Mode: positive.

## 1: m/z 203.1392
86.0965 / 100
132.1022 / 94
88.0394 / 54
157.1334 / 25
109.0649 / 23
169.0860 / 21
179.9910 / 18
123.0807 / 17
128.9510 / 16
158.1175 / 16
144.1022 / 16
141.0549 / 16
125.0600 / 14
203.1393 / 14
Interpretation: Likely formula C9H18N2O3 ([M+H]+, ion C9H19N2O3+). Eluted at 32 s.
Chance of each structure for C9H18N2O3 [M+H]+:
  Ala-Leu, CC(C)CC(NC(=O)C(C)N)C(=O)O 0.44
  Ala-Ile, CCC(C)C(NC(=O)C(C)N)C(=O)O 0.14
  other 0.42
Peak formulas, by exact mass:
  m/z 203.1393 C9H19N2O3+ precursor
  m/z 158.1175 C8H16NO2+ (loss of CH3NO)
  m/z 157.1334 C8H17N2O+ (loss of CH2O2)
  m/z 144.1022 C7H14NO2+ (loss of C2H5NO)
  m/z 132.1022 C6H14NO2+ (loss of C3H5NO)
  m/z 125.0600 C7H9O2+ (loss of C2H10N2O)
  m/z 123.0807 C8H11O+ (loss of CH8N2O2)
  m/z 109.0649 C7H9O+ (loss of C2H10N2O2)
  m/z 88.0394 C3H6NO2+
  m/z 86.0965 C5H12N+

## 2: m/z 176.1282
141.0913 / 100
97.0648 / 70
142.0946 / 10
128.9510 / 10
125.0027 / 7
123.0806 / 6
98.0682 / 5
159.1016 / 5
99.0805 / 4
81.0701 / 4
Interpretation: Likely formula C8H14O3 ([M+NH4]+, ion C8H18NO3+). Eluted at 67 s.
Chance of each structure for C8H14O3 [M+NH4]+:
  5-ethyl-5-[(1R)-1-hydroxyethyl]oxolan-2-one, CCC1(C(C)O)CCC(=O)O1 0.05
  4-ethyl-5-oxohexanoic acid, CCC(CCC(=O)O)C(C)=O 0.05
  6-(1-hydroxyethyl)-5-methyloxan-2-one, CC(O)C1OC(=O)CCC1C 0.04
  other 0.86
Peak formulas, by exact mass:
  m/z 159.1016 C8H15O3+ (loss of NH3)
  m/z 141.0913 C8H13O2+ (loss of H2O + NH3)
  m/z 123.0806 C8H11O+ (loss of 2 H2O + NH3)
  m/z 99.0805 C6H11O+ (loss of C2H7NO2)
  m/z 97.0648 C6H9O+ (loss of C2H9NO2)
  m/z 81.0701 C6H9+ (loss of C2H9NO3)

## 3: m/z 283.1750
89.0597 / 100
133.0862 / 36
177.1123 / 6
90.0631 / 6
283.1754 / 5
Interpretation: Neutral formula C12H26O7 ([M+H]+); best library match Hexaethylene glycol, SMILES OCCOCCOCCOCCOCCOCCO. No standard was run, so an isomer is possible. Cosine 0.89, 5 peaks. Eluted at 112 s.
Peak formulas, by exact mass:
  m/z 283.1754 C12H27O7+ precursor
  m/z 177.1123 C8H17O4+
  m/z 133.0862 C6H13O3+
  m/z 89.0597 C4H9O2+

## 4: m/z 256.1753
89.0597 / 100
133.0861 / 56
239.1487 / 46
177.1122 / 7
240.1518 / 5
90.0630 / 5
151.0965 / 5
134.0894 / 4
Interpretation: Best structure, with high confidence: pentaethylene glycol, OCCOCCOCCOCCOCCO (C10H22O6, [M+NH4]+). Eluted at 57 s.
Chance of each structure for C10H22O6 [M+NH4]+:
  pentaethylene glycol, OCCOCCOCCOCCOCCO 0.91
  other 0.09
Peak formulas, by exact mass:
  m/z 239.1487 C10H23O6+ (loss of NH3)
  m/z 177.1122 C8H17O4+ (loss of C2H9NO2)
  m/z 151.0965 C6H15O4+
  m/z 133.0861 C6H13O3+
  m/z 89.0597 C4H9O2+

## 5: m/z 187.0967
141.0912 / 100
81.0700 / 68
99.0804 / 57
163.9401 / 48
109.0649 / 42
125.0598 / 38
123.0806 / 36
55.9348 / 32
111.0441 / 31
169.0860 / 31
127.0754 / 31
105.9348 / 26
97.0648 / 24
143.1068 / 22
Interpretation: Likely formula C9H14O4 ([M+H]+, ion C9H15O4+). Eluted at 55 s.
Peak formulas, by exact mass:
  m/z 169.0860 C9H13O3+ (loss of H2O)
  m/z 143.1068 C8H15O2+ (loss of CO2)
  m/z 141.0912 C8H13O2+ (loss of CH2O2)
  m/z 127.0754 C7H11O2+ (loss of C2H4O2)
  m/z 125.0598 C7H9O2+ (loss of C2H6O2)
  m/z 123.0806 C8H11O+ (loss of CH2O2 + H2O)
  m/z 111.0441 C6H7O2+ (loss of C3H8O2)
  m/z 109.0649 C7H9O+ (loss of C2H6O3)
  m/z 99.0804 C6H11O+ (loss of C3H4O3)
  m/z 97.0648 C6H9O+ (loss of C3H6O3)
  m/z 81.0700 C6H9+

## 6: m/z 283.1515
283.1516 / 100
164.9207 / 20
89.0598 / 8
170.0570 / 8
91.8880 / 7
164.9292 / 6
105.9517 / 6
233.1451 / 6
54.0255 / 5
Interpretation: No confident match or formula. Eluted at 105 s.

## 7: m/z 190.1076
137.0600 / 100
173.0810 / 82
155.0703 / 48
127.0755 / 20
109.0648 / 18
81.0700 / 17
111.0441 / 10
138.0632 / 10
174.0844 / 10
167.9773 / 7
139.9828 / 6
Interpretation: Ion formula C8H16NO4+; adduct and structure open. Eluted at 82 s.
Peak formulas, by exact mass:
  m/z 173.0810 C8H13O4+ (loss of NH3)
  m/z 155.0703 C8H11O3+ (loss of H2O + NH3)
  m/z 137.0600 C8H9O2+ (loss of 2 H2O + NH3)
  m/z 127.0755 C7H11O2+ (loss of CH5NO2)
  m/z 111.0441 C6H7O2+ (loss of C2H9NO2)
  m/z 109.0648 C7H9O+ (loss of CH7NO3)
  m/z 81.0700 C6H9+

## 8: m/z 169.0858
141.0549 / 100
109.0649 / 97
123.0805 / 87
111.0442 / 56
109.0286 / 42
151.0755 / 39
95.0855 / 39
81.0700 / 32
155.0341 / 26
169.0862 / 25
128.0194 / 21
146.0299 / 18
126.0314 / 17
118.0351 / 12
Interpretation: Ion formula C9H13O3+; adduct and structure open. Eluted at 106 s.
Peak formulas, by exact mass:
  m/z 169.0862 C9H13O3+ precursor
  m/z 151.0755 C9H11O2+ (loss of H2O)
  m/z 141.0549 C7H9O3+ (loss of C2H4)
  m/z 126.0314 C6H6O3+•
  m/z 123.0805 C8H11O+ (loss of CH2O2)
  m/z 111.0442 C6H7O2+ (loss of C3H6O)
  m/z 109.0649 C7H9O+ (loss of C2H4O2)
  m/z 109.0286 C6H5O2+ (loss of C3H8O)
  m/z 95.0855 C7H11+ (loss of C2H2O3)
  m/z 81.0700 C6H9+ (loss of C3H4O3)

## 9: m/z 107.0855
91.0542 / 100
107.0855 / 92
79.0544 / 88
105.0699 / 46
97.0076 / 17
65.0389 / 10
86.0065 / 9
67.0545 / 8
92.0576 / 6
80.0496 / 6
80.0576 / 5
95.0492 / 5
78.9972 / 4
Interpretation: Ion formula C8H11+; adduct and structure open. Eluted at 53 s.
Chance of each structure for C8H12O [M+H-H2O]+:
  2,5-dimethylcyclohexa-2,4-dien-1-ol, CC1=CC=C(C)C(O)C1 0.07
  1,5-dimethylcyclohexa-2,4-dien-1-ol, CC1=CC=CC(C)(O)C1 0.06
  1,4-dimethylcyclohexa-2,4-dien-1-ol, CC1=CCC(C)(O)C=C1 0.05
  other 0.82
Peak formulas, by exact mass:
  m/z 107.0855 C8H11+ precursor
  m/z 91.0542 C7H7+ (loss of CH4)
  m/z 79.0544 C6H7+ (loss of C2H4)
  m/z 67.0545 C5H7+ (loss of C3H4)
  m/z 65.0389 C5H5+ (loss of C3H6)

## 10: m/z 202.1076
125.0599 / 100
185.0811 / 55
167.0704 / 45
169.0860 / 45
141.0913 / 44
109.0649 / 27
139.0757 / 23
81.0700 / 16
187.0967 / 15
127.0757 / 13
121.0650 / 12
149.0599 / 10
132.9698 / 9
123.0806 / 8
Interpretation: Ion formula C9H16NO4+; adduct and structure open. Eluted at 56 s.
Peak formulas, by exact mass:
  m/z 185.0811 C9H13O4+ (loss of NH3)
  m/z 167.0704 C9H11O3+ (loss of H2O + NH3)
  m/z 149.0599 C9H9O2+ (loss of 2 H2O + NH3)
  m/z 141.0913 C8H13O2+ (loss of CH3NO2)
  m/z 139.0757 C8H11O2+ (loss of CH5NO2)
  m/z 127.0757 C7H11O2+ (loss of C2H5NO2)
  m/z 125.0599 C7H9O2+ (loss of C2H7NO2)
  m/z 123.0806 C8H11O+ (loss of CH5NO3)
  m/z 121.0650 C8H9O+ (loss of CH7NO3)
  m/z 109.0649 C7H9O+ (loss of C2H7NO3)
  m/z 81.0700 C6H9+

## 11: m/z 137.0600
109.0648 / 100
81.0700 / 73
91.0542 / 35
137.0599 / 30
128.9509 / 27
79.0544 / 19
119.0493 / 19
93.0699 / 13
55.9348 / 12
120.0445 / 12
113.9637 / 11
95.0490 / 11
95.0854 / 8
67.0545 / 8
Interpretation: Ion formula C8H9O2+; adduct and structure open. Eluted at 83 s.
Peak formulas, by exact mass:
  m/z 137.0599 C8H9O2+ precursor
  m/z 119.0493 C8H7O+ (loss of H2O)
  m/z 109.0648 C7H9O+ (loss of CO)
  m/z 95.0490 C6H7O+ (loss of C2H2O)
  m/z 93.0699 C7H9+ (loss of CO2)
  m/z 91.0542 C7H7+ (loss of CH2O2)
  m/z 81.0700 C6H9+ (loss of C2O2)
  m/z 79.0544 C6H7+ (loss of C2H2O2)
  m/z 67.0545 C5H7+ (loss of C3H2O2)

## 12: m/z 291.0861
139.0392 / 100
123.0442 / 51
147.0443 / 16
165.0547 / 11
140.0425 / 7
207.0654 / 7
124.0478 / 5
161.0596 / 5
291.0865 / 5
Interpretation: [M+H]+, C15H14O6, c1(O)cc(O)c2c(c1)OC(c1ccc(O)c(O)c1)C(O)C2, epicatechin [level 2] The spectrum does not separate it from 3`,4,4`,5,7-Pentahydroxyflavan (Oc1cc(O)c2c(c1)OC(c1ccc(O)c(O)c1)CC2O). Eluted at 110 s.
Peak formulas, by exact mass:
  m/z 291.0865 C15H15O6+ precursor
  m/z 207.0654 C11H11O4+ (loss of C4H4O2)
  m/z 165.0547 C9H9O3+
  m/z 161.0596 C10H9O2+
  m/z 147.0443 C9H7O2+
  m/z 139.0392 C7H7O3+
  m/z 123.0442 C7H7O2+

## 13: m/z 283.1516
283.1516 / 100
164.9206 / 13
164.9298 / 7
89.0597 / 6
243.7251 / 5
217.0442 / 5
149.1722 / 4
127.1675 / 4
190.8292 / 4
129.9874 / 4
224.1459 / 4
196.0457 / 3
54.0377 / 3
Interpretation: No confident match or formula. Eluted at 83 s.

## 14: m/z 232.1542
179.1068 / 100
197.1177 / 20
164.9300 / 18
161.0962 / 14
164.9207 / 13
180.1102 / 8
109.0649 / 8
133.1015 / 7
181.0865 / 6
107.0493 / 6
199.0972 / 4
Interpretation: Likely formula C11H18O4 ([M+NH4]+, ion C11H22NO4+). Eluted at 109 s.
Peak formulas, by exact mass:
  m/z 197.1177 C11H17O3+ (loss of H2O + NH3)
  m/z 179.1068 C11H15O2+ (loss of 2 H2O + NH3)
  m/z 161.0962 C11H13O+ (loss of H9NO3)
  m/z 133.1015 C10H13+ (loss of CH9NO4)
  m/z 109.0649 C7H9O+
  m/z 107.0493 C7H7O+

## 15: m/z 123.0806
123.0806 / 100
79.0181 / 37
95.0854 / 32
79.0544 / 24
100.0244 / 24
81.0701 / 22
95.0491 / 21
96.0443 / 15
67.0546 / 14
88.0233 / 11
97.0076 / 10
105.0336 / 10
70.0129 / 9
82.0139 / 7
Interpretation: Ion formula C8H11O+; adduct and structure open. Possibly formed in the source. Eluted at 100 s.
Peak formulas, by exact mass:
  m/z 123.0806 C8H11O+ precursor
  m/z 95.0854 C7H11+ (loss of CO)
  m/z 95.0491 C6H7O+ (loss of C2H4)
  m/z 81.0701 C6H9+ (loss of C2H2O)
  m/z 79.0544 C6H7+ (loss of C2H4O)
  m/z 79.0181 C5H3O+ (loss of C3H8)
  m/z 67.0546 C5H7+ (loss of C3H4O)

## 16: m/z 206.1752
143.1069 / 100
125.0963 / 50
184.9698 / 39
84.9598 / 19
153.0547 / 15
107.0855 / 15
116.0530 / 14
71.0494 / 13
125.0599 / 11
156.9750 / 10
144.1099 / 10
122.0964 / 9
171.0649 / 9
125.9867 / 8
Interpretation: Likely formula C10H20O3 ([M+NH4]+, ion C10H24NO3+). Eluted at 53 s.
Peak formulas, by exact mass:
  m/z 143.1069 C8H15O2+ (loss of C2H9NO)
  m/z 125.0963 C8H13O+ (loss of C2H11NO2)
  m/z 107.0855 C8H11+ (loss of C2H13NO3)
  m/z 71.0494 C4H7O+

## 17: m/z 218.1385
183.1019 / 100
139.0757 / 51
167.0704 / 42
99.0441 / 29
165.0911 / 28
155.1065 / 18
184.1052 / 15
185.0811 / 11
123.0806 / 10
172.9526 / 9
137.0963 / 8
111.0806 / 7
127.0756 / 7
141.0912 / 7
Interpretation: Likely formula C10H16O4 ([M+NH4]+, ion C10H20NO4+). Eluted at 124 s.
Peak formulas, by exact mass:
  m/z 183.1019 C10H15O3+ (loss of H2O + NH3)
  m/z 165.0911 C10H13O2+ (loss of 2 H2O + NH3)
  m/z 155.1065 C9H15O2+ (loss of CH5NO2)
  m/z 141.0912 C8H13O2+ (loss of C2H7NO2)
  m/z 139.0757 C8H11O2+ (loss of C2H9NO2)
  m/z 137.0963 C9H13O+ (loss of CH7NO3)
  m/z 127.0756 C7H11O2+ (loss of C3H9NO2)
  m/z 123.0806 C8H11O+ (loss of C2H9NO3)
  m/z 111.0806 C7H11O+
  m/z 99.0441 C5H7O2+

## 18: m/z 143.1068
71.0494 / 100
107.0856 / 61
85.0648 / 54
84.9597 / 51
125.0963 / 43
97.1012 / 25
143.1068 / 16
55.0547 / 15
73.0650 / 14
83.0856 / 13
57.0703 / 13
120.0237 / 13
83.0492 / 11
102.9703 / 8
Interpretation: Ion formula C8H15O2+; adduct and structure open. Eluted at 52 s.
Peak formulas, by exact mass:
  m/z 143.1068 C8H15O2+ precursor
  m/z 125.0963 C8H13O+ (loss of H2O)
  m/z 107.0856 C8H11+ (loss of 2 H2O)
  m/z 97.1012 C7H13+ (loss of CH2O2)
  m/z 85.0648 C5H9O+ (loss of C3H6O)
  m/z 83.0856 C6H11+ (loss of C2H4O2)
  m/z 83.0492 C5H7O+ (loss of C3H8O)
  m/z 73.0650 C4H9O+ (loss of C4H6O)
  m/z 71.0494 C4H7O+ (loss of C4H8O)
  m/z 57.0703 C4H9+ (loss of C4H6O2)
  m/z 55.0547 C4H7+ (loss of C4H8O2)

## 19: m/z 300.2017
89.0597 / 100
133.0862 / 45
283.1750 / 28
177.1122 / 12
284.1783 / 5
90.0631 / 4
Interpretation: Best structure, with high confidence: Hexaethylene glycol, OCCOCCOCCOCCOCCOCCO (C12H26O7, [M+NH4]+). Class: Organooxygen compounds. Eluted at 111 s.
Chance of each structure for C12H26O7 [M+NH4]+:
  Hexaethylene glycol, OCCOCCOCCOCCOCCOCCO 0.94
  other 0.06
Peak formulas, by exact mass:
  m/z 283.1750 C12H27O7+ (loss of NH3)
  m/z 133.0862 C6H13O3+
  m/z 89.0597 C4H9O2+

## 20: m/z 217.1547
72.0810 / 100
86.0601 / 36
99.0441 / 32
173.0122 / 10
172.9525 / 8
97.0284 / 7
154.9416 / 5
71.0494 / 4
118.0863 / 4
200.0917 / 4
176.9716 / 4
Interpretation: Likely formula C10H20N2O3 ([M+H]+, ion C10H21N2O3+). Class: Carboxylic acids and derivatives. Eluted at 28 s.
Chance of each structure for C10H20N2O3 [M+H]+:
  Valylvaline, CC(C)C(N)C(=O)NC(C(=O)O)C(C)C 0.19
  other 0.81
Peak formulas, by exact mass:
  m/z 118.0863 C5H12NO2+ (loss of C5H9NO)
  m/z 99.0441 C5H7O2+
  m/z 97.0284 C5H5O2+
  m/z 86.0601 C4H8NO+
  m/z 72.0810 C4H10N+
  m/z 71.0494 C4H7O+

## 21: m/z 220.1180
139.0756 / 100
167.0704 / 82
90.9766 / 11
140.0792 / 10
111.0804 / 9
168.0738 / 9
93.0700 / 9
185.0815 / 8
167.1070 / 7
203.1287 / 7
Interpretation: Likely formula C9H14O5 ([M+NH4]+, ion C9H18NO5+). Eluted at 121 s.
Chance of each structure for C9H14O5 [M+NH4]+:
  4-oxononanedioic acid, O=C(O)CCCCC(=O)CCC(=O)O 0.11
  5-oxononanedioic acid, O=C(O)CCCC(=O)CCCC(=O)O 0.05
  other 0.84
Peak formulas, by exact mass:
  m/z 185.0815 C9H13O4+ (loss of H2O + NH3)
  m/z 167.0704 C9H11O3+ (loss of 2 H2O + NH3)
  m/z 139.0756 C8H11O2+ (loss of CH7NO3)
  m/z 111.0804 C7H11O+
  m/z 93.0700 C7H9+

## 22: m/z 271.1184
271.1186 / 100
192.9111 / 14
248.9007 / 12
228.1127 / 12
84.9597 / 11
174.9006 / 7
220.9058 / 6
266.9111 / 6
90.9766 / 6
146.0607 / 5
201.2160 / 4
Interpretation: Unassigned. Eluted at 109 s.

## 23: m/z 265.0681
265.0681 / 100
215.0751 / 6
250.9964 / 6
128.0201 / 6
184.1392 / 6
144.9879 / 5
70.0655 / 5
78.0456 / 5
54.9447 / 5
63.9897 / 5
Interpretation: Not annotated. Eluted at 75 s.

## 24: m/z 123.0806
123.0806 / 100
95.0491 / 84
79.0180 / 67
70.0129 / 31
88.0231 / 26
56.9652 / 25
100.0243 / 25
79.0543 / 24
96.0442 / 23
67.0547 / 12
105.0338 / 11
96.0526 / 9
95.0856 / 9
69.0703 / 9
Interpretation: Likely formula C8H10O ([M+H]+, ion C8H11O+). Eluted at 122 s.
Peak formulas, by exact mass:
  m/z 123.0806 C8H11O+ precursor
  m/z 95.0856 C7H11+ (loss of CO)
  m/z 95.0491 C6H7O+ (loss of C2H4)
  m/z 79.0543 C6H7+ (loss of C2H4O)
  m/z 79.0180 C5H3O+ (loss of C3H8)
  m/z 69.0703 C5H9+ (loss of C3H2O)
  m/z 67.0547 C5H7+ (loss of C3H4O)

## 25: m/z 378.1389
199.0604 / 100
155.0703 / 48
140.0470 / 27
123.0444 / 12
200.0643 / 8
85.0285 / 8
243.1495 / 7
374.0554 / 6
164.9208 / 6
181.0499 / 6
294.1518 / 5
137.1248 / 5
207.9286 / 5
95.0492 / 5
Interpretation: Glucosyringic acid, COc1cc(C(=O)O)cc(OC)c1OC1OC(CO)C(O)C(O)C1O or a close isomer (C15H20O10, [M+NH4]+). Class: Tannins. Eluted at 58 s.
Chance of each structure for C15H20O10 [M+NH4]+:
  Glucosyringic acid, COc1cc(C(=O)O)cc(OC)c1OC1OC(CO)C(O)C(O)C1O 0.39
  Benzoic acid + 1O, 2MeO, O-Hex, COc1cc(C(=O)OC2OC(CO)C(O)C(O)C2O)cc(OC)c1O 0.12
  other 0.49
Peak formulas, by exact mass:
  m/z 199.0604 C9H11O5+
  m/z 181.0499 C9H9O4+
  m/z 155.0703 C8H11O3+
  m/z 140.0470 C7H8O3+•
  m/z 123.0444 C7H7O2+
  m/z 95.0492 C6H7O+
  m/z 85.0285 C4H5O2+

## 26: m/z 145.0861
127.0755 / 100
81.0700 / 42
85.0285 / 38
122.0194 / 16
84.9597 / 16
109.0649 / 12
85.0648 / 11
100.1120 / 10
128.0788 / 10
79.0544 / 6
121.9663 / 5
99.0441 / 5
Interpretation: Likely formula C7H12O3 ([M+H]+, ion C7H13O3+). Eluted at 37 s.
Chance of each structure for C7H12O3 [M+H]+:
  3-(oxolan-2-yl)propanoic acid, O=C(O)CCC1CCCO1 0.06
  5-(2-hydroxypropyl)oxolan-2-one, CC(O)CC1CCC(=O)O1 0.04
  other 0.90
Peak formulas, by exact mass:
  m/z 127.0755 C7H11O2+ (loss of H2O)
  m/z 109.0649 C7H9O+ (loss of 2 H2O)
  m/z 99.0441 C5H7O2+ (loss of C2H6O)
  m/z 85.0648 C5H9O+ (loss of C2H4O2)
  m/z 85.0285 C4H5O2+ (loss of C3H8O)
  m/z 81.0700 C6H9+ (loss of CH2O2 + H2O)
  m/z 79.0544 C6H7+ (loss of CH6O3)

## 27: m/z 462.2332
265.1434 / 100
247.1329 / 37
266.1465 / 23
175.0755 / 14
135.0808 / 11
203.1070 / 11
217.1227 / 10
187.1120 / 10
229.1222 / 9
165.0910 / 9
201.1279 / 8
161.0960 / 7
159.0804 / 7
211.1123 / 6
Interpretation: Likely formula C21H32O10 ([M+NH4]+, ion C21H36NO10+). Eluted at 108 s.
Chance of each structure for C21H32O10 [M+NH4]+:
  dihydrophaseic acid 4-O-glucoside, CC(C=CC1(O)C2(C)COC1(C)CC(OC1OC(CO)C(O)C(O)C1O)C2)=CC(=O)O 0.28
  CC1C2(OC3OC(CO)C(O)C(O)C3O)CC34CC(=O)OC3(CC(O)C4C)C1(C)CO2 0.05
  other 0.67
Peak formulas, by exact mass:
  m/z 265.1434 C15H21O4+
  m/z 247.1329 C15H19O3+
  m/z 229.1222 C15H17O2+
  m/z 217.1227 C14H17O2+
  m/z 211.1123 C15H15O+
  m/z 203.1070 C13H15O2+
  m/z 201.1279 C14H17O+
  m/z 187.1120 C13H15O+
  m/z 175.0755 C11H11O2+
  m/z 165.0910 C10H13O2+
  m/z 161.0960 C11H13O+
  m/z 159.0804 C11H11O+
  m/z 135.0808 C9H11O+

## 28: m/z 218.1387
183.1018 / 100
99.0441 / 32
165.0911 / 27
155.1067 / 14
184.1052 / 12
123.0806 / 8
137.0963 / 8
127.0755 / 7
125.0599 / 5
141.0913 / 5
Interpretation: Likely formula C10H16O4 ([M+NH4]+, ion C10H20NO4+). Eluted at 103 s.
Chance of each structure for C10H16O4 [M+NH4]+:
  6,9-dioxo-decanoic acid, CC(=O)CCC(=O)CCCCC(=O)O 0.18
  other 0.82
Peak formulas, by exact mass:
  m/z 183.1018 C10H15O3+ (loss of H2O + NH3)
  m/z 165.0911 C10H13O2+ (loss of 2 H2O + NH3)
  m/z 155.1067 C9H15O2+ (loss of CH5NO2)
  m/z 141.0913 C8H13O2+ (loss of C2H7NO2)
  m/z 137.0963 C9H13O+ (loss of CH7NO3)
  m/z 127.0755 C7H11O2+ (loss of C3H9NO2)
  m/z 125.0599 C7H9O2+ (loss of C3H11NO2)
  m/z 123.0806 C8H11O+ (loss of C2H9NO3)
  m/z 99.0441 C5H7O2+

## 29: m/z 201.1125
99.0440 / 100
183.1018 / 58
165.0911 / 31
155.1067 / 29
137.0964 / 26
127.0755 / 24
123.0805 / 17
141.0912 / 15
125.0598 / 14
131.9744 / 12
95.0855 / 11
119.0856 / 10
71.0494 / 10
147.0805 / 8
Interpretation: Ion formula C10H17O4+; adduct and structure open. Eluted at 104 s.
Peak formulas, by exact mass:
  m/z 183.1018 C10H15O3+ (loss of H2O)
  m/z 165.0911 C10H13O2+ (loss of 2 H2O)
  m/z 155.1067 C9H15O2+ (loss of CH2O2)
  m/z 147.0805 C10H11O+ (loss of 3 H2O)
  m/z 141.0912 C8H13O2+ (loss of C2H4O2)
  m/z 137.0964 C9H13O+ (loss of CH2O2 + H2O)
  m/z 127.0755 C7H11O2+ (loss of C3H6O2)
  m/z 125.0598 C7H9O2+ (loss of C3H8O2)
  m/z 123.0805 C8H11O+ (loss of C2H6O3)
  m/z 119.0856 C9H11+ (loss of CH6O4)
  m/z 99.0440 C5H7O2+
  m/z 95.0855 C7H11+
  m/z 71.0494 C4H7O+

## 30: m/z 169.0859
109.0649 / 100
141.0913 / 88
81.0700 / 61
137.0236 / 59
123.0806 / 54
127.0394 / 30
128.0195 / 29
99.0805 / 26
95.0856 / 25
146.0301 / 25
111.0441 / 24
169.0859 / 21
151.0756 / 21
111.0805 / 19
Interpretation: Likely formula C9H12O3 ([M+H]+, ion C9H13O3+). Eluted at 49 s.
Chance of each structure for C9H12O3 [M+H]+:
  8-oxaspiro[4.5]decane-7,9-dione, O=C1CC2(CCCC2)CC(=O)O1 0.07
  Epoxyoxophorone, CC1(C)CC(=O)C2OC2(C)C1=O 0.06
  other 0.87
Peak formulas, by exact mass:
  m/z 169.0859 C9H13O3+ precursor
  m/z 151.0756 C9H11O2+ (loss of H2O)
  m/z 141.0913 C8H13O2+ (loss of CO)
  m/z 127.0394 C6H7O3+ (loss of C3H6)
  m/z 123.0806 C8H11O+ (loss of CH2O2)
  m/z 111.0805 C7H11O+ (loss of C2H2O2)
  m/z 111.0441 C6H7O2+ (loss of C3H6O)
  m/z 109.0649 C7H9O+ (loss of C2H4O2)
  m/z 99.0805 C6H11O+ (loss of C3H2O2)
  m/z 95.0856 C7H11+ (loss of C2H2O3)
  m/z 81.0700 C6H9+ (loss of C3H4O3)

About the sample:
Organism: Homo sapiens
Mass spectrometer: Q Exactive
Run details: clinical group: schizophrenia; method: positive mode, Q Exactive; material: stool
Study: Schizophrenia and aging study
Accession: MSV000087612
